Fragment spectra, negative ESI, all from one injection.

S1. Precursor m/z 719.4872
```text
152.9955/8 = C3H6O5P-
253.2172/100 = C16H29O2-
255.2328/40 = C16H31O2-
719.4865/48 = C38H72O10P- (precursor)
```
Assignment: [M-H]- of PG 16:0_16:1, C38H73O10P (rule-based lipid annotation). Retention time: 705 s. Energy setting: 35.

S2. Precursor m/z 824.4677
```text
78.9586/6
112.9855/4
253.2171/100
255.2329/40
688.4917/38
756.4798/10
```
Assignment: No confident match or formula. Retention time: 707 s. Energy setting: 35.

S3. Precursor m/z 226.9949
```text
68.9952/13 = CF3- loss of C4H2F4O2
86.9934/12
92.9955/100 = C3F3- loss of C2H2F4O2
102.9884/39
107.0328/8
130.9834/89
142.9923/95 = C4F5- loss of CH2F2O2
158.9785/42
162.9985/65 = C4HF6- loss of CHFO2
```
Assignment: Composition C5H2F7O2-; not identified further. Retention time: 707 s. Energy setting: 35.

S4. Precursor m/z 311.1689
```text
146.9609/3
174.9557/5
183.0119/46 = C8H7O3S- loss of C9H20
184.0200/7 = C8H8O3S-•
311.1685/100 = C17H27O3S- (precursor)
```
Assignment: Likely formula C17H28O3S ([M-H]-, ion C17H27O3S-). Retention time: 707 s. Energy setting: 35.
Structure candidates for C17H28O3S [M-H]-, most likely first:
  4-undecan-3-ylbenzenesulfonic acid, CCCCCCCCC(CC)c1ccc(S(=O)(=O)O)cc1 (0.13)
  4-undecan-6-ylbenzenesulfonic acid, CCCCCC(CCCCC)c1ccc(S(=O)(=O)O)cc1 (0.11)
  C11-LAS, CCCCCCC(CCCC)c1ccc(S(=O)(=O)O)cc1 (0.07)
  4-undecan-2-ylbenzenesulfonic acid, CCCCCCCCCC(C)c1ccc(S(=O)(=O)O)cc1 (0.07)
  something else (0.62)

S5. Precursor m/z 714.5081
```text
253.2172/100 = C16H29O2-
281.2485/43 = C18H33O2-
714.5079/23 = C39H73NO8P- (precursor)
```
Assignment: Level 3: PE 16:1_18:1 | C39H74NO8P | [M-H]-. Double-bond positions are not determined. Retention time: 709 s. Energy setting: 35.

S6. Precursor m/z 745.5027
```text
78.9588/4 = O3P-
152.9956/10 = C3H6O5P-
253.2172/100 = C16H29O2-
281.2485/46 = C18H33O2-
745.5023/45 = C40H74O10P- (precursor)
```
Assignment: phosphatidylglycerol (or its isomer BMP); PG 16:1_18:1; C40H75O10P; [M-H]-. Retention time: 709 s. Energy setting: 35.

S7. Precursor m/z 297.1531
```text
183.0119/50 = C8H7O3S- loss of C8H18
184.0200/8 = C8H8O3S-•
297.1528/100 = C16H25O3S- (precursor)
```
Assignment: Likely formula C16H26O3S ([M-H]-, ion C16H25O3S-). Class: Benzene and substituted derivatives. Retention time: 709 s. Energy setting: 35.
Structure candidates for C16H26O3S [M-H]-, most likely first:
  4-decan-3-ylbenzenesulfonic acid, CCCCCCCC(CC)c1ccc(S(=O)(=O)O)cc1 (0.19)
  4-decan-2-ylbenzenesulfonic acid, CCCCCCCCC(C)c1ccc(S(=O)(=O)O)cc1 (0.07)
  4-decylbenzenesulfonic acid, CCCCCCCCCCc1ccc(S(=O)(=O)O)cc1 (0.05)
  4-decan-5-ylbenzenesulfonic acid, CCCCCC(CCCC)c1ccc(S(=O)(=O)O)cc1 (0.04)
  C10-LAS, CCCCCCC(CCC)c1ccc(S(=O)(=O)O)cc1 (0.04)
  something else (0.61)

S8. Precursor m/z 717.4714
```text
78.9585/4 = O3P-
152.9954/6 = C3H6O5P-
253.2171/100 = C16H29O2-
254.2204/19
255.2230/4
281.2482/8 = C18H33O2-
282.2522/6
283.2634/5 = C18H35O2-
717.4667/22 = C38H70O10P- (precursor)
```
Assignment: Level 3: PG 16:1_16:1 | C38H71O10P | [M-H]-. Retention time: 710 s. Energy setting: 35.

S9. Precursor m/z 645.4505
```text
78.9588/24 = O3P-
96.9694/5 = H2O4P-
149.9974/5
152.9955/43 = C3H6O5P-
253.2170/34 = C16H29O2-
255.2329/100 = C16H31O2-
389.2087/8 = C19H34O6P-
391.2255/36 = C19H36O6P-
409.2354/10 = C19H38O7P-
633.8976/5
645.4503/31 = C35H66O8P- (precursor)
```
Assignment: Level 3: PA 16:0_16:1 | C35H67O8P | [M-H]-. Chain lengths come from the fragments; sn-positions and double-bond positions are open. Retention time: 710 s. Energy setting: 35.

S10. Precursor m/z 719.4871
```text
152.9955/9 = C3H6O5P-
253.2172/100 = C16H29O2-
255.2328/40 = C16H31O2-
719.4865/52 = C38H72O10P- (precursor)
```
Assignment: phosphatidylglycerol (or its isomer BMP); PG 16:0_16:1; C38H73O10P; [M-H]-. Retention time: 711 s. Energy setting: 35.

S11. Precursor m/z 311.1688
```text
146.9609/9
174.9558/11
183.0119/45 = C8H7O3S- loss of C9H20
184.0200/6 = C8H8O3S-•
311.1685/100 = C17H27O3S- (precursor)
```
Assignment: Likely formula C17H28O3S ([M-H]-, ion C17H27O3S-). Class: Benzene and substituted derivatives. Retention time: 713 s. Energy setting: 35.
Structure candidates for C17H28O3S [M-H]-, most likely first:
  4-undecan-3-ylbenzenesulfonic acid, CCCCCCCCC(CC)c1ccc(S(=O)(=O)O)cc1 (0.12)
  4-undecan-6-ylbenzenesulfonic acid, CCCCCC(CCCCC)c1ccc(S(=O)(=O)O)cc1 (0.11)
  4-undecan-2-ylbenzenesulfonic acid, CCCCCCCCCC(C)c1ccc(S(=O)(=O)O)cc1 (0.06)
  C11-LAS, CCCCCCC(CCCC)c1ccc(S(=O)(=O)O)cc1 (0.05)
  something else (0.66)

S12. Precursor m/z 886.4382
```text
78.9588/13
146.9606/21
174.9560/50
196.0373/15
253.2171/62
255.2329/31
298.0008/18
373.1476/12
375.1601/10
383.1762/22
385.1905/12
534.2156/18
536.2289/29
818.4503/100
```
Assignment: Unknown. Retention time: 714 s. Energy setting: 35.

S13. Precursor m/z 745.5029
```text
152.9955/9 = C3H6O5P-
253.2171/100 = C16H29O2-
281.2485/44 = C18H33O2-
745.5021/43 = C40H74O10P- (precursor)
```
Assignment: Level 3: PG 16:1_18:1 | C40H75O10P | [M-H]-. Retention time: 714 s. Energy setting: 35.

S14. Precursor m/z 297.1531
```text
183.0119/47 = C8H7O3S- loss of C8H18
184.0200/7 = C8H8O3S-•
297.1528/100 = C16H25O3S- (precursor)
```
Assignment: Likely formula C16H26O3S ([M-H]-, ion C16H25O3S-). Retention time: 714 s. Energy setting: 35.
Structure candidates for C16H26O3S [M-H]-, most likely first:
  4-decan-3-ylbenzenesulfonic acid, CCCCCCCC(CC)c1ccc(S(=O)(=O)O)cc1 (0.19)
  4-decan-2-ylbenzenesulfonic acid, CCCCCCCCC(C)c1ccc(S(=O)(=O)O)cc1 (0.07)
  4-decylbenzenesulfonic acid, CCCCCCCCCCc1ccc(S(=O)(=O)O)cc1 (0.05)
  4-decan-5-ylbenzenesulfonic acid, CCCCCC(CCCC)c1ccc(S(=O)(=O)O)cc1 (0.04)
  C10-LAS, CCCCCCC(CCC)c1ccc(S(=O)(=O)O)cc1 (0.04)
  something else (0.61)

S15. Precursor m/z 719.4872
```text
152.9955/9 = C3H6O5P-
253.2172/100 = C16H29O2-
255.2328/40 = C16H31O2-
719.4866/46 = C38H72O10P- (precursor)
```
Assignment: Fragments are those of a phosphatidylglycerol (or its isomer BMP). Mass fits PG 16:0_16:1, C38H73O10P, as [M-H]-. Double-bond positions are not determined. Retention time: 716 s. Energy setting: 35.

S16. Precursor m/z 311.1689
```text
118.9660/3
146.9608/19
174.9558/21
183.0119/46 = C8H7O3S- loss of C9H20
184.0200/6 = C8H8O3S-•
311.1685/100 = C17H27O3S- (precursor)
```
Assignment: Likely formula C17H28O3S ([M-H]-, ion C17H27O3S-). Class: Benzene and substituted derivatives. Retention time: 718 s. Energy setting: 35.
Structure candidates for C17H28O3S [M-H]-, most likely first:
  4-undecan-3-ylbenzenesulfonic acid, CCCCCCCCC(CC)c1ccc(S(=O)(=O)O)cc1 (0.12)
  4-undecan-6-ylbenzenesulfonic acid, CCCCCC(CCCCC)c1ccc(S(=O)(=O)O)cc1 (0.11)
  4-undecan-2-ylbenzenesulfonic acid, CCCCCCCCCC(C)c1ccc(S(=O)(=O)O)cc1 (0.06)
  C11-LAS, CCCCCCC(CCCC)c1ccc(S(=O)(=O)O)cc1 (0.05)
  something else (0.66)

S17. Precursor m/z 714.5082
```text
253.2172/100 = C16H29O2-
281.2485/42 = C18H33O2-
478.2938/4 = C23H45NO7P-
714.5077/25 = C39H73NO8P- (precursor)
```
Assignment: [M-H]- of PE 16:1_18:1, C39H74NO8P (rule-based lipid annotation). Retention time: 718 s. Energy setting: 35.

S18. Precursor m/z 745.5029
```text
152.9956/9 = C3H6O5P-
253.2171/100 = C16H29O2-
281.2484/46 = C18H33O2-
745.5020/43 = C40H74O10P- (precursor)
```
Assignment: Head-group and chain ions give phosphatidylglycerol (or its isomer BMP): PG 16:1_18:1, C40H75O10P, [M-H]-. Retention time: 718 s. Energy setting: 35.

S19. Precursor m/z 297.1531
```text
183.0119/49 = C8H7O3S- loss of C8H18
184.0197/8 = C8H8O3S-•
297.1528/100 = C16H25O3S- (precursor)
```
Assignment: Likely formula C16H26O3S ([M-H]-, ion C16H25O3S-). Class: Benzene and substituted derivatives. Retention time: 720 s. Energy setting: 35.
Structure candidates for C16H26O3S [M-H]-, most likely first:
  4-decan-3-ylbenzenesulfonic acid, CCCCCCCC(CC)c1ccc(S(=O)(=O)O)cc1 (0.19)
  4-decan-2-ylbenzenesulfonic acid, CCCCCCCCC(C)c1ccc(S(=O)(=O)O)cc1 (0.07)
  4-decylbenzenesulfonic acid, CCCCCCCCCCc1ccc(S(=O)(=O)O)cc1 (0.05)
  4-decan-5-ylbenzenesulfonic acid, CCCCCC(CCCC)c1ccc(S(=O)(=O)O)cc1 (0.04)
  C10-LAS, CCCCCCC(CCC)c1ccc(S(=O)(=O)O)cc1 (0.04)
  something else (0.61)

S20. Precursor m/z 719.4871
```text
152.9955/9 = C3H6O5P-
253.2172/100 = C16H29O2-
255.2328/38 = C16H31O2-
719.4865/42 = C38H72O10P- (precursor)
```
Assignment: Head-group and chain ions give phosphatidylglycerol (or its isomer BMP): PG 16:0_16:1, C38H73O10P, [M-H]-. Retention time: 721 s. Energy setting: 35.

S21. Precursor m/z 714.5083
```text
253.2172/100 = C16H29O2-
281.2485/44 = C18H33O2-
714.5070/24 = C39H73NO8P- (precursor)
```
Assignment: [M-H]- of PE 16:1_18:1, C39H74NO8P (rule-based lipid annotation). Retention time: 724 s. Energy setting: 35.

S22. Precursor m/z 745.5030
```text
61.9879/4
152.9955/10 = C3H6O5P-
253.2172/100 = C16H29O2-
281.2485/46 = C18H33O2-
745.5029/41 = C40H74O10P- (precursor)
```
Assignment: Lipid: PG 16:1_18:1 (C40H75O10P, [M-H]-). Retention time: 724 s. Energy setting: 35.

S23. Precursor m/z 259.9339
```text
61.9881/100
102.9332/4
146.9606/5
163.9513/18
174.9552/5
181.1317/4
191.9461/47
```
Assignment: Unknown. Retention time: 724 s. Energy setting: 35.

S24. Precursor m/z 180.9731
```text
68.9113/6
71.9916/7
92.9196/12
92.9934/15
112.9854/100 = C2F3O2- loss of CHNaO2
136.8719/76
136.9833/16 = C2HF3NaO2- loss of CO2
```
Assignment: Composition C3HF3NaO4-; not identified further. Another ion of the same compound would help confirm this. Retention time: 726 s. Energy setting: 35.

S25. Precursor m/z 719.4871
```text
61.9880/4
78.9587/4 = O3P-
152.9958/8 = C3H6O5P-
253.2171/100 = C16H29O2-
255.2328/35 = C16H31O2-
719.4868/43 = C38H72O10P- (precursor)
```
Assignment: PG 16:0_16:1, C38H73O10P, [M-H]-; phosphatidylglycerol (or its isomer BMP) by its class-specific fragments. Retention time: 727 s. Energy setting: 35.

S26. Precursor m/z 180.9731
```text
92.9934/13
112.9853/100 = C2F3O2- loss of CHNaO2
136.8720/36
136.9831/25 = C2HF3NaO2- loss of CO2
```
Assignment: Composition C3HF3NaO4-; not identified further. Another ion of the same compound would help confirm this. Retention time: 731 s. Energy setting: 35.

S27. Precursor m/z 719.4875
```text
61.9880/23
129.9756/9
146.9660/10
152.9953/14 = C3H6O5P-
174.9556/20
191.9465/9
253.2172/100 = C16H29O2-
255.2333/37 = C16H31O2-
418.7105/8
441.2210/7
499.4103/7
680.3354/7
710.7258/8
719.4863/41 = C38H72O10P- (precursor)
```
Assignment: Lipid: PG 16:0_16:1 (C38H73O10P, [M-H]-). Retention time: 733 s. Energy setting: 35.

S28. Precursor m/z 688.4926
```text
61.9880/6
196.0380/6 = C5H11NO5P-
253.2171/100 = C16H29O2-
255.2328/35 = C16H31O2-
688.4911/22 = C37H71NO8P- (precursor)
```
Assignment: phosphatidylethanolamine; PE 16:0_16:1; C37H72NO8P; [M-H]-. Double-bond positions are not determined. Retention time: 735 s. Energy setting: 35.

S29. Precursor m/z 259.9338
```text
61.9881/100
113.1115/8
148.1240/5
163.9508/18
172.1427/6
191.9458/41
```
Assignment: Unknown. Retention time: 735 s. Energy setting: 35.

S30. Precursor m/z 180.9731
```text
50.9085/6
69.0309/6
84.8895/5
92.9195/9
92.9935/32
112.9854/100 = C2F3O2- loss of CHNaO2
124.0811/6
136.8718/10
136.9832/25 = C2HF3NaO2- loss of CO2
```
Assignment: Composition C3HF3NaO4-; not identified further. Another ion of the same compound would help confirm this. Retention time: 736 s. Energy setting: 35.

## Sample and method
Source: Vibrio cholerae
Acquired on: Thermo Fusion Orbitrap
Method: rp neg
Material: bacterial cells
Strain: N16961 background
Run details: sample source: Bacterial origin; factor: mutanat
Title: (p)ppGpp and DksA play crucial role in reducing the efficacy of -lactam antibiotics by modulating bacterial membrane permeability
